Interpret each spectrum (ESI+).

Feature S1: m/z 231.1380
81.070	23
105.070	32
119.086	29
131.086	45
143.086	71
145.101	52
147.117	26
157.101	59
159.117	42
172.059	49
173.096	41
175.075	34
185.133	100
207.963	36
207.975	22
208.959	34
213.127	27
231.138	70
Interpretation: Composition C15H19O2+; not identified further. Estimated probability 1.00. Eluted at 3.6 min.
Fragment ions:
81.070: C6H9+ (loss of C9H10O2)
105.070: C8H9+ (loss of C7H10O2)
119.086: C9H11+ (loss of C6H8O2)
131.086: C10H11+ (loss of C5H8O2)
143.086: C11H11+ (loss of C4H8O2)
145.101: C11H13+ (loss of C4H6O2)
147.117: C11H15+ (loss of C4H4O2)
157.101: C12H13+ (loss of C3H6O2)
159.117: C12H15+ (loss of C3H4O2)
173.096: C12H13O+ (loss of C3H6O)
175.075: C11H11O2+ (loss of C4H8)
185.133: C14H17+ (loss of CH2O2)
213.127: C15H17O+ (loss of H2O)
231.138: C15H19O2+ (precursor)

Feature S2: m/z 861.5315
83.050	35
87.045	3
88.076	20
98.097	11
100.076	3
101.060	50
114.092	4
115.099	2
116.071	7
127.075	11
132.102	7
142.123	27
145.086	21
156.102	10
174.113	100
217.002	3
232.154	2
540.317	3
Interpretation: Composition C43H77N2O15+; not identified further. Estimated probability 1.00. Eluted at 3.9 min.
Fragment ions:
83.050: C5H7O+
88.076: C4H10NO+
98.097: C6H12N+
101.060: C5H9O2+
116.071: C5H10NO2+
127.075: C7H11O2+
132.102: C6H14NO2+
142.123: C8H16NO+
145.086: C7H13O3+
156.102: C8H14NO2+
174.113: C8H16NO3+

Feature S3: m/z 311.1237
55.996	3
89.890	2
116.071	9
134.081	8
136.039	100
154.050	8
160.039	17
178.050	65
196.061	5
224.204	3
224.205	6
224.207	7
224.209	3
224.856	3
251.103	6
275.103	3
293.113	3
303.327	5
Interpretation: C14H19N2O6+; most likely C14H18N2O6 as [M+H]+. No structure assigned. Estimated probability 0.96. Eluted at 4.2 min.
Ranked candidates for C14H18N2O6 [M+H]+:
COC(=O)C(NC(=O)c1cccc(NC(C)=O)c1O)C(C)O (in silico) (14%)
none of these (86%)
Fragment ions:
116.071: C5H10NO2+ (loss of C9H9NO4)
134.081: C5H12NO3+ (loss of C9H7NO3)
136.039: C7H6NO2+ (loss of C7H13NO4)
154.050: C7H8NO3+ (loss of C7H11NO3)
160.039: C9H6NO2+ (loss of C5H13NO4)
178.050: C9H8NO3+ (loss of C5H11NO3)
196.061: C9H10NO4+ (loss of C5H9NO2)
251.103: C12H15N2O4+ (loss of C2H4O2)

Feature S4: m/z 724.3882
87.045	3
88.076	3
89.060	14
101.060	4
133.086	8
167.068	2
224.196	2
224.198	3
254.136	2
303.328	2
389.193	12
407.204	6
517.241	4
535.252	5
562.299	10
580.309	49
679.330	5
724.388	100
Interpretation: C35H59NNaO13+; most likely C35H59NO13 as [M+Na]+. No structure assigned. Likely class: Organooxygen compounds. Estimated probability 0.95. Eluted at 4.5 min.
Ranked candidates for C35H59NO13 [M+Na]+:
Turimycin, COC1C(O)CC(=O)OC(C)CC=CC=CC(O)C(C)CC(CC=O)C1OC1OC(C)C(OC2CC(C)(O)C(O)C(C)O2)C(N(C)C)C1O (49%)
COC1C(O)CC(=O)OC(C)CC=CC=CC(O)C(C)CC(C(C)=O)C1OC1OC(C)C(OC2CC(C)(O)C(O)C(C)O2)C(N(C)C)C1O (4%)
none of these (47%)
Fragment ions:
87.045: C4H7O2+
88.076: C4H10NO+
89.060: C4H9O2+
101.060: C5H9O2+
133.086: C6H13O3+
167.068: C7H12NaO3+
224.198: C12H27NNaO+
254.136: C11H21NNaO4+
389.193: C20H30NaO6+
407.204: C20H32NaO7+
517.241: C26H38NaO9+
535.252: C26H40NaO10+ (loss of C9H19NO3)
562.299: C28H45NNaO9+ (loss of C7H14O4)
580.309: C28H47NNaO10+ (loss of C7H12O3)
679.330: C33H52NaO13+ (loss of C2H7N)
724.388: C35H59NNaO13+ (precursor)

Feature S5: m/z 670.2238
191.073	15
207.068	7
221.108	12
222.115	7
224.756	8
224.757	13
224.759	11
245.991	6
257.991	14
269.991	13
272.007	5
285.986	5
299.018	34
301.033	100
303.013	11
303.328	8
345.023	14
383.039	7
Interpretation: C32H41BrN5O6+; most likely C32H40BrN5O6 as [M+H]+. No structure assigned. Likely class: Ergoline and derivatives. Estimated probability 0.92. Eluted at 6.3 min.
Ranked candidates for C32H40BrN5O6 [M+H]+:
CC(C)CC1C(=O)N2CCCC2C2(O)OC(NC(=O)C3C=C4c5cccc6[nH]c(Br)c(c56)CC4[N+](C)([O-])C3)(C(C)C)C(=O)N12 (8%)
CC(C)CC1C(=O)N2CCCC2C2(O)OC(NC(=O)C3(O)C=C4c5cccc6[nH]c(Br)c(c56)CC4N(C)C3)(C(C)C)C(=O)N12 (6%)
CC(C)CC1C(=O)N2C(O)CCC2C2(O)OC(NC(=O)C3C=C4c5cccc6[nH]c(Br)c(c56)CC4N(C)C3)(C(C)C)C(=O)N12 (4%)
none of these (82%)
Fragment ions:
191.073: C14H9N+•
221.108: C15H13N2+
245.991: C12H9BrN+
257.991: C13H9BrN+
269.991: C14H9BrN+
272.007: C14H11BrN+
285.986: C14H9BrNO+
299.018: C15H12BrN2+
301.033: C15H14BrN2+
303.013: C14H12BrN2O+
345.023: C16H14BrN2O2+
383.039: C19H16BrN2O2+

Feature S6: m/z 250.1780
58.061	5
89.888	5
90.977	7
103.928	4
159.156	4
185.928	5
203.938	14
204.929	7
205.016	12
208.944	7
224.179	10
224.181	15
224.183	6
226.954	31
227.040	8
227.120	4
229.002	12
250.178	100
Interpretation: No annotation. Eluted at 8.6 min.

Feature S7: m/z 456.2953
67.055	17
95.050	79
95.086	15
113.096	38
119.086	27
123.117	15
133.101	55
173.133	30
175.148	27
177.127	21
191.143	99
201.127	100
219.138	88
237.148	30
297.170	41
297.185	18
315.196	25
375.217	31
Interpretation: Composition C24H42NO7+; not identified further. Estimated probability 1.00. Eluted at 9.3 min.
Fragment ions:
67.055: C5H7+
95.050: C6H7O+
95.086: C7H11+
113.096: C7H13O+
119.086: C9H11+
123.117: C9H15+
133.101: C10H13+
173.133: C13H17+
175.148: C13H19+
177.127: C12H17O+
191.143: C13H19O+
201.127: C14H17O+
219.138: C14H19O2+
237.148: C14H21O3+
297.170: C16H25O5+ (loss of C8H17NO2)
375.217: C22H31O5+ (loss of C2H11NO2)

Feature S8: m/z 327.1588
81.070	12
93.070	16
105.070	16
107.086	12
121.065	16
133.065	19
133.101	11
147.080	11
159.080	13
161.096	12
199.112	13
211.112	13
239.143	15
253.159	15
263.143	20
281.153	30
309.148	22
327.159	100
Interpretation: Composition C20H23O4+; not identified further. Estimated probability 0.98. Eluted at 9.4 min.
Fragment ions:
81.070: C6H9+
93.070: C7H9+
105.070: C8H9+
107.086: C8H11+
121.065: C8H9O+
133.065: C9H9O+ (loss of C11H14O3)
133.101: C10H13+ (loss of C10H10O4)
147.080: C10H11O+ (loss of C10H12O3)
159.080: C11H11O+ (loss of C9H12O3)
161.096: C11H13O+ (loss of C9H10O3)
199.112: C14H15O+ (loss of C6H8O3)
211.112: C15H15O+ (loss of C5H8O3)
239.143: C17H19O+ (loss of C3H4O3)
253.159: C18H21O+ (loss of C2H2O3)
263.143: C19H19O+ (loss of CH2O2 + H2O)
281.153: C19H21O2+ (loss of CH2O2)
309.148: C20H21O3+ (loss of H2O)
327.159: C20H23O4+ (precursor)

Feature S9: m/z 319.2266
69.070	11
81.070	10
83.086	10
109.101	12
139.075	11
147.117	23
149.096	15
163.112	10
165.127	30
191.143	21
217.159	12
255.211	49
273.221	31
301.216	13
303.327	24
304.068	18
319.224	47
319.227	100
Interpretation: Composition C20H31O3+; not identified further. Likely class: Prenol lipids. Estimated probability 1.00. Eluted at 10.1 min.
Fragment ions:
69.070: C5H9+
81.070: C6H9+
83.086: C6H11+
109.101: C8H13+
139.075: C8H11O2+ (loss of C12H20O)
147.117: C11H15+ (loss of C9H16O3)
149.096: C10H13O+ (loss of C10H18O2)
163.112: C11H15O+ (loss of C9H16O2)
165.127: C11H17O+ (loss of C9H14O2)
191.143: C13H19O+ (loss of C7H12O2)
217.159: C15H21O+ (loss of C5H10O2)
255.211: C19H27+ (loss of CH2O2 + H2O)
273.221: C19H29O+ (loss of CH2O2)
301.216: C20H29O2+ (loss of H2O)
319.224: C20H31O3+ (precursor)
319.227: C20H31O3+ (precursor)

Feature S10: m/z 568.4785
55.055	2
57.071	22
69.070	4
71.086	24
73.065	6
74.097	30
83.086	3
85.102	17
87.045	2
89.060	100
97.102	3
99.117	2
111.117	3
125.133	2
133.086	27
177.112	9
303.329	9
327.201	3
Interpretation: Composition C30H66NO8+; not identified further. Likely class: Organooxygen compounds. Estimated probability 1.00. Eluted at 11.4 min.
Fragment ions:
57.071: C4H9+
69.070: C5H9+
71.086: C5H11+
73.065: C4H9O+
85.102: C6H13+

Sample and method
Acquired on: Q Exactive HF
Preparation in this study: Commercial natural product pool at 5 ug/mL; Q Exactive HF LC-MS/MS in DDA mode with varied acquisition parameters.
Dose: 5 ug/mL
Method: DDA, MS2 resolution 240K
Material: commercial natural products pool
Project: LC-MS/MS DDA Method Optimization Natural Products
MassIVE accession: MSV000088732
